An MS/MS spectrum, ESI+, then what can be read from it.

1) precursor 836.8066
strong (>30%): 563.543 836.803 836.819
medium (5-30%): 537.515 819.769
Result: Composition C53H106NO5+; not identified further. Observed at 954 s.
Peaks:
- m/z 563.543 C37H71O3+
- m/z 836.803 C53H106NO5+ (precursor)

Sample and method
Sample origin: Homo sapiens
Preparation in this study: Plasma lipid extraction; UPLC (ACQUITY H-Class) coupled to TripleTOF 5600 mass spectrometer.
Sample metadata: material: plasma; clinical group: cervical intraepithelial neoplasia grade 1
Project: Comparable plasma lipid changes in patients with high-grade cervical intraepithelial neoplasia and patients with cervical cancer
Keywords: Cervical cancer, Lipid metabolism
